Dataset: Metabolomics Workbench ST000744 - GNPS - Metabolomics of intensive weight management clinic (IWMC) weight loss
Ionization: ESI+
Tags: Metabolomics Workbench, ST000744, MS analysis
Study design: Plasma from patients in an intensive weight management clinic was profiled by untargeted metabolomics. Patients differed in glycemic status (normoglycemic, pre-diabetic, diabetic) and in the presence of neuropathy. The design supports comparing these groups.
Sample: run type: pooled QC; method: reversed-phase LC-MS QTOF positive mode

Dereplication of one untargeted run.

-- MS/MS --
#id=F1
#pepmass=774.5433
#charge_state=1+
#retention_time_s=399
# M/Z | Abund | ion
184.0730 | 2.8 | C5H15NO4P+
185.0746 | 0.7 | 
292.2993 | 0.8 | 
385.2742 | 34.3 | C25H37O3+
390.2769 | 17.1 | 
508.2828 | 2.2 | C27H43NO6P+
633.5224 | 11.7 | C43H69O3+ loss of C2H8NO4P
756.5339 | 1.6 | C45H75NO6P+ loss of H2O
774.5483 | 100.0 | C45H77NO7P+ (precursor)
Assignment: Precursor ion composition C45H77NO7P+; no structure assigned.

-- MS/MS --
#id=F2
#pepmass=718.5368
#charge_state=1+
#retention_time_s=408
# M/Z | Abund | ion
184.0732 | 17.1 | C5H15NO4P+
577.5201 | 100.0 | C37H69O4+ loss of C2H8NO4P
Assignment: The ion is C39H77NO8P+. Likely class: Glycerophospholipids.

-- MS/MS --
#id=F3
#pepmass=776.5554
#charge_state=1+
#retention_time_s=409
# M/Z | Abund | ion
184.0723 | 26.3 | C5H15NO4P+
185.0769 | 5.4 | 
387.2900 | 100.0 | C25H39O3+
389.3128 | 3.0 | 
390.2748 | 41.4 | C20H41NO4P+
510.3190 | 3.7 | 
635.5436 | 71.2 | 
718.5757 | 3.2 | 
758.5578 | 4.5 | 
774.0603 | 3.7 | 
Assignment: The ion is C45H79NO7P+. Likely class: Glycerophospholipids.

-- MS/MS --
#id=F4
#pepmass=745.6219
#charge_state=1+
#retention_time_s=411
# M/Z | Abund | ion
124.9989 | 0.8 | 
184.0734 | 36.6 | C5H15NO4P+
603.5322 | 0.9 | 
604.5370 | 18.7 | 
727.6115 | 1.7 | C42H84N2O5P+ loss of H2O
745.6193 | 100.0 | C42H86N2O6P+ (precursor)
Assignment: Fragments are those of a sphingomyelin. Mass fits SM 37:1;O2, C42H85N2O6P, as [M+H]+. Only the total of carbons and double bonds is known.

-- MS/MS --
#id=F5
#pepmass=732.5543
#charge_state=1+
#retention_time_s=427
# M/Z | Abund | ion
184.0732 | 78.5 | C5H15NO4P+
478.3276 | 2.4 | 
591.5365 | 100.0 | 
672.4888 | 5.9 | 
Assignment: The ion is C40H79NO8P+. Likely class: Glycerophospholipids.

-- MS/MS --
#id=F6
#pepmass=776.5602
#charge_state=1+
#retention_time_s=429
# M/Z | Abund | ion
294.3150 | 1.4 | C20H40N+
307.2978 | 1.9 | C21H39O+
385.2750 | 44.4 | 
392.2935 | 22.4 | 
466.3295 | 0.9 | 
508.2836 | 3.3 | 
635.5408 | 13.4 | C43H71O3+ loss of C2H8NO4P
758.5469 | 1.6 | 
776.5623 | 100.0 | C45H79NO7P+ (precursor)
Assignment: [M+H]+ of C45H78NO7P. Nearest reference: PE O-40:7; the fit is partial. Only the total of carbons and double bonds is known. Compound class: ether phosphatidylethanolamine.

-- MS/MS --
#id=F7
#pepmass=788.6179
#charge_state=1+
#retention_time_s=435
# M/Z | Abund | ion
86.0971 | 0.7 | 
124.9994 | 1.8 | C2H6O4P+
184.0724 | 22.3 | C5H15NO4P+
185.0743 | 0.9 | 
186.0772 | 0.6 | 
504.3453 | 0.6 | 
524.3701 | 1.5 | C26H55NO7P+
605.5424 | 0.6 | 
786.1060 | 3.7 | 
788.6164 | 100.0 | C44H87NO8P+ (precursor)
Assignment: [M+H]+ of PC 36:1, C44H86NO8P (rule-based lipid annotation). Sum composition; the individual chains are not resolved.

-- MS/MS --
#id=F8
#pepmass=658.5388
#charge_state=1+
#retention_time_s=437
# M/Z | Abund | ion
269.2260 | 6.3 | C20H29+
285.2269 | 7.6 | 
287.2372 | 8.5 | C20H31O+
337.2732 | 38.0 | C21H37O3+
339.2897 | 31.4 | C21H39O3+
359.2593 | 5.7 | 
361.2715 | 4.3 | C23H37O3+
623.4981 | 84.7 | 
641.5142 | 73.5 | C41H69O5+ loss of NH3
658.5393 | 100.0 | C41H72NO5+ (precursor)
Assignment: [M+NH4]+ of DG 38:6, C41H68O5 (rule-based lipid annotation). Only the total of carbons and double bonds is known.

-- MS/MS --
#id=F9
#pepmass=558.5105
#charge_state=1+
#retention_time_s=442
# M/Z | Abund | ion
285.2418 | 12.3 | C17H33O3+
313.2723 | 14.7 | C19H37O3+
341.3006 | 2.1 | 
523.4733 | 100.0 | C33H63O4+ loss of H2O + NH3
541.4837 | 5.3 | C33H65O5+ loss of NH3
558.5101 | 13.0 | C33H68NO5+ (precursor)
Assignment: Tentative composition C33H68NO5+.

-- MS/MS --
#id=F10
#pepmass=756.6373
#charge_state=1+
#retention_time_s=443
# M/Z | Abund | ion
184.0743 | 2.8 | 
224.2366 | 2.9 | 
236.2346 | 13.7 | 
264.2709 | 11.4 | 
282.2806 | 2.5 | 
558.5602 | 10.7 | C38H72NO+ loss of C6H14O7
576.5728 | 39.2 | C38H74NO2+ loss of C6H12O6
594.5786 | 4.7 | C38H76NO3+ loss of C6H10O5
615.5642 | 21.0 | 
738.6229 | 100.0 | C44H84NO7+ loss of H2O
Assignment: Likely formula C44H85NO8 ([M+H]+, ion C44H86NO8+). Likely class: Sphingolipids.

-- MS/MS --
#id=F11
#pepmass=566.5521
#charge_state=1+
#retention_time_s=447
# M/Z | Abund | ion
236.2362 | 24.5 | C16H30N+
254.2489 | 5.1 | 
264.2682 | 32.4 | C18H34N+
282.2779 | 8.1 | C18H36NO+
465.4065 | 3.7 | 
518.5284 | 5.4 | C35H68NO+ loss of CH4O2
530.5217 | 6.5 | 
530.5474 | 4.8 | 
548.5405 | 100.0 | C36H70NO2+ loss of H2O
566.5527 | 27.0 | C36H72NO3+ (precursor)
Assignment: [M+H]+ of Cer 36:1;O2, C36H71NO3 (rule-based lipid annotation). Sum composition; the individual chains are not resolved.

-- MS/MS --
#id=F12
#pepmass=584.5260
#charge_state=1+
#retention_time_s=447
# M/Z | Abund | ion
285.2419 | 11.8 | C17H33O3+
311.2579 | 12.3 | C19H35O3+
313.2738 | 13.5 | C19H37O3+
339.2882 | 12.7 | C21H39O3+
549.4879 | 100.0 | C35H65O4+ loss of H2O + NH3
567.4982 | 5.1 | C35H67O5+ loss of NH3
584.5255 | 25.4 | C35H70NO5+ (precursor)
Assignment: Likely formula C35H66O5 ([M+NH4]+, ion C35H70NO5+). Likely class: Glycerolipids.

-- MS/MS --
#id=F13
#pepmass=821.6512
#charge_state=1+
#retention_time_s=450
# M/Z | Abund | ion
638.5836 | 14.4 | 
762.5780 | 23.5 | C43H82NNaO6P+ loss of C3H9N
763.6073 | 1.0 | 
819.0254 | 0.6 | 
821.6503 | 100.0 | C46H91N2NaO6P+ (precursor)
Assignment: Likely formula C46H91N2O6P ([M+Na]+, ion C46H91N2NaO6P+). Likely class: Sphingolipids.

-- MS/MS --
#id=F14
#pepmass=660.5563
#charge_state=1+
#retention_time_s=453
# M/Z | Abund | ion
269.2279 | 4.2 | 
287.2348 | 6.8 | C20H31O+
313.2718 | 9.8 | C19H37O3+
337.2735 | 13.5 | C21H37O3+
339.2907 | 57.7 | C24H37N+•
361.2769 | 9.1 | C26H35N+•
387.2892 | 4.6 | C25H39O3+
625.5199 | 38.4 | C41H69O4+ loss of H2O + NH3
643.5295 | 43.9 | C41H71O5+ loss of NH3
660.5541 | 100.0 | C41H74NO5+ (precursor)
Assignment: The ion is C41H74NO5+. Likely class: Glycerolipids.

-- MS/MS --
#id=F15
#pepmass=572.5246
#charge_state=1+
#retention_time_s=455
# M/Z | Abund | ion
285.2412 | 3.1 | 
299.2586 | 31.0 | C18H35O3+
313.2729 | 29.0 | C19H37O3+
327.2906 | 2.5 | 
355.2849 | 3.2 | 
537.4894 | 100.0 | 
555.5033 | 3.6 | 
572.5325 | 17.7 | 
Assignment: Level 3: DG 15:0_16:0 | C34H66O5 | [M+NH4]+. The spectrum gives chain length, not branching or attachment site.

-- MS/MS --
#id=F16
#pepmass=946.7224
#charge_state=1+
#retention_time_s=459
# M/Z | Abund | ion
184.0779 | 3.6 | 
264.2683 | 12.0 | C18H34N+
586.5759 | 5.5 | 
586.6105 | 4.2 | 
604.6048 | 72.9 | 
622.6054 | 9.0 | 
766.6559 | 3.4 | C46H88NO7+ loss of C6H12O6
886.6078 | 9.3 | 
928.7035 | 100.0 | C52H98NO12+ loss of H2O
946.7225 | 92.2 | C52H100NO13+ (precursor)
Assignment: Level 3: C52H99NO13 | [M+H]+ | Hex2Cer 18:1;O2/22:0 or isomer. Class: dihexosylceramide.

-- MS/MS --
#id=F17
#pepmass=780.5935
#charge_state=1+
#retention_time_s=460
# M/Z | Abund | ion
184.0730 | 10.3 | C5H15NO4P+
294.3088 | 6.5 | 
389.3062 | 100.0 | 
392.2903 | 57.5 | C20H43NO4P+
512.3165 | 10.7 | 
597.4902 | 6.9 | 
639.5490 | 8.4 | 
639.5721 | 25.3 | C43H75O3+ loss of C2H8NO4P
721.4600 | 7.6 | 
762.5708 | 14.4 | 
Assignment: The ion is C45H83NO7P+. Likely class: Glycerophospholipids.

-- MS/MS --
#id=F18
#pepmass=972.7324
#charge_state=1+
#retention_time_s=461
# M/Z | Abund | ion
264.2682 | 12.0 | C18H34N+
612.6061 | 5.7 | C42H78NO+
630.6174 | 54.7 | C42H80NO2+
648.6154 | 12.5 | 
792.6475 | 3.0 | C51H86NO5+ loss of C3H16O8
912.6207 | 3.3 | 
912.6538 | 4.3 | 
954.7026 | 29.3 | C54H98O13+•
954.7404 | 39.8 | 
972.7294 | 100.0 | C54H102NO13+ (precursor)
Assignment: Likely formula C54H101NO13 ([M+H]+, ion C54H102NO13+). Likely class: Sphingolipids.

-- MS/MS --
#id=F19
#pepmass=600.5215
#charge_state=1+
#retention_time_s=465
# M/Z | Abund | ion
355.2867 | 19.1 | 
383.3145 | 66.7 | C23H43O4+
411.3434 | 9.8 | 
411.3632 | 8.7 | 
439.3796 | 39.4 | 
467.3955 | 7.1 | 
467.4182 | 10.9 | 
565.5066 | 22.6 | 
583.4808 | 7.5 | 
600.5267 | 100.0 | 
Assignment: Formula only (level 4): ion C35H70NO6+; adduct uncertain.

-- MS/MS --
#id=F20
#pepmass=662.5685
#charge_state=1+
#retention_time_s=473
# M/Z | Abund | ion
271.2480 | 3.5 | 
289.2514 | 4.3 | C20H33O+
313.2715 | 8.9 | C19H37O3+
337.2759 | 4.3 | 
339.2906 | 22.2 | C24H37N+•
363.2906 | 11.9 | C26H37N+•
389.3033 | 7.1 | C25H41O3+
627.5316 | 100.0 | C41H71O4+ loss of H2O + NH3
645.5482 | 40.0 | 
662.5709 | 71.3 | C41H76NO5+ (precursor)
Assignment: The ion is C41H76NO5+. Likely class: Glycerolipids.

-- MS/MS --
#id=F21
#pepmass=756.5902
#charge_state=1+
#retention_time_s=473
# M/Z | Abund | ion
59.0626 | 0.8 | 
184.0757 | 2.7 | C12H10NO+
322.3551 | 1.0 | 
335.3290 | 0.9 | 
337.2732 | 22.5 | C21H37O3+
369.3493 | 2.4 | C27H45+
420.3245 | 16.1 | C22H47NO4P+
615.5758 | 8.1 | 
739.4883 | 1.1 | 
756.5845 | 100.0 | C43H83NO7P+ (precursor)
Assignment: The ion is C43H83NO7P+. Likely class: Glycerophospholipids.

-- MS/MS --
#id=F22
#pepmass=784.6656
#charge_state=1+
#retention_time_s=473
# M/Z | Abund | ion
184.0733 | 5.3 | 
264.2672 | 25.5 | C18H34N+
282.2789 | 2.8 | 
574.5959 | 2.1 | 
586.5906 | 11.2 | C40H76NO+ loss of C6H14O7
588.6058 | 2.2 | 
604.6026 | 47.9 | C40H78NO2+ loss of C6H12O6
622.6117 | 5.9 | C40H80NO3+ loss of C6H10O5
766.6562 | 100.0 | C46H88NO7+ loss of H2O
784.6644 | 54.1 | C46H90NO8+ (precursor)
Assignment: Likely formula C46H89NO8 ([M+H]+, ion C46H90NO8+). Likely class: Sphingolipids.

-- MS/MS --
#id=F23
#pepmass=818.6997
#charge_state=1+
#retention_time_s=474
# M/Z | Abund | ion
184.0740 | 100.0 | 
185.0782 | 17.7 | 
186.0767 | 21.4 | 
656.6430 | 16.3 | 
656.6782 | 8.9 | 
759.5555 | 12.0 | 
760.5823 | 99.4 | 
760.6273 | 9.0 | 
801.6748 | 15.6 | C47H94O7P+ loss of NH3
813.6912 | 14.3 | 
Assignment: ether phosphatidylcholine; PC O-39:0; C47H96NO7P; [M+H]+.

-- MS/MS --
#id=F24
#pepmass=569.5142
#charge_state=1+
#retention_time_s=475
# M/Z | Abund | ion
239.2331 | 2.8 | 
313.2775 | 9.5 | 
313.2937 | 4.7 | 
551.5034 | 100.0 | C35H67O4+ loss of H2O
569.5165 | 18.5 | C35H69O5+ (precursor)
Assignment: Tentative composition C35H69O5+.

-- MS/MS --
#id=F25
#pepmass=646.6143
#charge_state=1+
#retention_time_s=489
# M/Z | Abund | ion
252.2650 | 3.1 | 
262.2526 | 18.9 | C18H32N+
264.2683 | 20.0 | C18H34N+
280.2593 | 3.6 | 
282.2792 | 3.6 | 
610.5923 | 8.9 | C42H76NO+ loss of 2 H2O
628.6003 | 100.0 | C42H78NO2+ loss of H2O
646.6104 | 35.0 | C42H80NO3+ (precursor)
Assignment: The ion is C42H80NO3+. Likely class: Sphingolipids.

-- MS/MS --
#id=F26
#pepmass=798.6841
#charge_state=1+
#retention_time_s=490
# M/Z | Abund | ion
250.2529 | 3.8 | 
264.2671 | 20.3 | C18H34N+
282.2779 | 3.6 | 
391.2869 | 3.5 | 
600.6083 | 12.5 | C41H78NO+ loss of C6H14O7
618.6208 | 39.6 | 
636.6209 | 5.5 | 
636.6456 | 2.5 | 
739.5493 | 3.0 | 
780.6729 | 100.0 | C47H90NO7+ loss of H2O
Assignment: Likely formula C47H91NO8 ([M+H]+, ion C47H92NO8+). Likely class: Sphingolipids.

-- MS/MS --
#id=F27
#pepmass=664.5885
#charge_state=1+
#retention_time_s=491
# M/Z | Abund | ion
339.2900 | 10.2 | C21H39O3+
365.3015 | 6.5 | 
495.2687 | 6.1 | 
496.2690 | 11.0 | 
552.3298 | 15.9 | 
608.3915 | 16.3 | 
629.5474 | 100.0 | C41H73O4+ loss of H2O + NH3
646.6148 | 18.6 | 
647.5649 | 10.7 | 
664.5853 | 37.8 | C41H78NO5+ (precursor)
Assignment: Likely formula C41H74O5 ([M+NH4]+, ion C41H78NO5+). Likely class: Glycerolipids.

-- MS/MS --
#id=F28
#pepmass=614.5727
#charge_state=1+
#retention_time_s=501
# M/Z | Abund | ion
313.2736 | 32.3 | C19H37O3+
327.2878 | 5.3 | C20H39O3+
341.3039 | 36.3 | C21H41O3+
579.5340 | 100.0 | C37H71O4+ loss of H2O + NH3
597.5453 | 5.0 | C37H73O5+ loss of NH3
614.5731 | 32.9 | C37H76NO5+ (precursor)
Assignment: Fragments are those of a diacylglycerol. Mass fits DG 16:0_18:0, C37H72O5, as [M+NH4]+. Branching and the place of the chain on the backbone are not determined.

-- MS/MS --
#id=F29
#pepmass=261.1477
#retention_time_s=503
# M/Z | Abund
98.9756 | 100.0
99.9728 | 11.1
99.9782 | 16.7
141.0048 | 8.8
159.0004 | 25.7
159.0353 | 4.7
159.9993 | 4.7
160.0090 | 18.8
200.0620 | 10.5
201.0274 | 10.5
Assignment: Not annotated.

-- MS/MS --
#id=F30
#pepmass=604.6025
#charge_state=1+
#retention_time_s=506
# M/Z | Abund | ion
236.2375 | 1.9 | C16H30N+
250.2530 | 1.5 | 
252.2684 | 3.7 | C17H34N+
264.2681 | 41.6 | C18H34N+
282.2799 | 6.3 | 
340.3548 | 1.0 | 
574.5938 | 2.4 | 
586.5902 | 11.1 | C40H76NO+ loss of H2O
604.6021 | 100.0 | C40H78NO2+ (precursor)
Assignment: The ion is C40H78NO2+. Likely class: Sphingolipids.

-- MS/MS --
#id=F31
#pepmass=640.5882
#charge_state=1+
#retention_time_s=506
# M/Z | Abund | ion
339.2891 | 25.4 | C21H39O3+
341.3056 | 27.3 | C21H41O3+
605.5508 | 100.0 | C39H73O4+ loss of H2O + NH3
623.5596 | 5.2 | C39H75O5+ loss of NH3
640.5879 | 26.1 | C39H78NO5+ (precursor)
Assignment: Likely formula C39H74O5 ([M+NH4]+, ion C39H78NO5+). Likely class: Glycerolipids.

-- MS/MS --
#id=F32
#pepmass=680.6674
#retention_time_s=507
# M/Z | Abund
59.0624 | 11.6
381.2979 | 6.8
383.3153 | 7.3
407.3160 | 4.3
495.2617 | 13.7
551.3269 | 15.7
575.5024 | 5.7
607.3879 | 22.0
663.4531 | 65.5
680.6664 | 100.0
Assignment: Unassigned.

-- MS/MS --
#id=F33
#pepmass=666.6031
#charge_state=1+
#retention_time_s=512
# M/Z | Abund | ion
337.2707 | 5.0 | 
339.2899 | 9.3 | C21H39O3+
341.3055 | 3.8 | 
367.3205 | 11.8 | C23H43O3+
369.3403 | 6.4 | 
631.5618 | 100.0 | C41H75O4+ loss of H2O + NH3
649.5723 | 5.9 | C41H77O5+ loss of NH3
666.6100 | 41.9 | 
Assignment: Likely formula C41H76O5 ([M+NH4]+, ion C41H80NO5+). Likely class: Glycerolipids.

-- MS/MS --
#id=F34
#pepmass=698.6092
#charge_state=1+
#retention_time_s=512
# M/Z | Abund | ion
147.1157 | 2.2 | 
161.1342 | 2.0 | 
277.2164 | 2.6 | 
295.2264 | 7.9 | C18H31O3+
369.3517 | 89.3 | C27H45+
663.5764 | 13.0 | 
680.6451 | 2.4 | 
698.6061 | 100.0 | C45H80NO4+ (precursor)
Assignment: Likely formula C45H76O4 ([M+NH4]+, ion C45H80NO4+). Likely class: Steroids and steroid derivatives.

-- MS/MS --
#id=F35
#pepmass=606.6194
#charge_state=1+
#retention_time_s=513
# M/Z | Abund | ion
266.2833 | 22.4 | C18H36N+
284.2940 | 3.0 | C18H38NO+
340.3581 | 9.1 | C22H46NO+
588.6082 | 26.3 | C40H78NO+ loss of H2O
606.6190 | 100.0 | C40H80NO2+ (precursor)
Assignment: The ion is C40H80NO2+. Likely class: Sphingolipids.
Ranked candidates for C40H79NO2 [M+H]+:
- N-[(E,2S,3R)-3-hydroxyoctadec-4-en-2-yl]docosanamide, CCCCCCCCCCCCCC=CC(O)C(C)NC(=O)CCCCCCCCCCCCCCCCCCCCC 0.43
- CCCCCCCCCCCCCC=CC(O)CCNC(=O)CCCCCCCCCCCCCCCCCCCCC (in silico) 0.03
- CCCCCCCCCCCCCC=CCC(CO)NC(=O)CCCCCCCCCCCCCCCCCCCCC (in silico) 0.03
- none of these 0.51

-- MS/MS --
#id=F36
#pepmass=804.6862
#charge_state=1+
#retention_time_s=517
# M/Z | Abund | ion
184.0732 | 11.4 | C5H15NO4P+
413.2648 | 12.9 | C19H42O7P+
414.2684 | 11.8 | 
621.4788 | 2.0 | 
703.5479 | 0.8 | 
744.4630 | 1.5 | 
745.4805 | 2.0 | 
786.6768 | 0.7 | 
787.6208 | 1.0 | 
804.6832 | 100.0 | C46H95NO7P+ (precursor)
Assignment: [M+H]+ of PC O-38:0, C46H94NO7P (rule-based lipid annotation). Only the total of carbons and double bonds is known.

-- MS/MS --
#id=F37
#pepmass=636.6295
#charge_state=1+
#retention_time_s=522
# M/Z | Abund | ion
250.2523 | 13.1 | C17H32N+
252.2662 | 3.1 | 
264.2679 | 33.5 | C18H34N+
282.2779 | 5.2 | C18H36NO+
588.6084 | 2.8 | 
600.6074 | 11.7 | C41H78NO+ loss of 2 H2O
618.6186 | 100.0 | C41H80NO2+ loss of H2O
636.6282 | 28.9 | C41H82NO3+ (precursor)
Assignment: ceramide; Cer 41:1;O2; C41H81NO3; [M+H]+.

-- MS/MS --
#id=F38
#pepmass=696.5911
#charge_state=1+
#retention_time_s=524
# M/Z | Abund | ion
293.2114 | 11.9 | C18H29O3+
311.2198 | 10.6 | C18H31O4+
369.3522 | 100.0 | C27H45+
581.5392 | 4.2 | 
679.5657 | 18.3 | C45H75O4+ loss of NH3
696.5884 | 25.1 | C45H78NO4+ (precursor)
Assignment: Likely formula C45H74O4 ([M+NH4]+, ion C45H78NO4+). Likely class: Steroids and steroid derivatives.
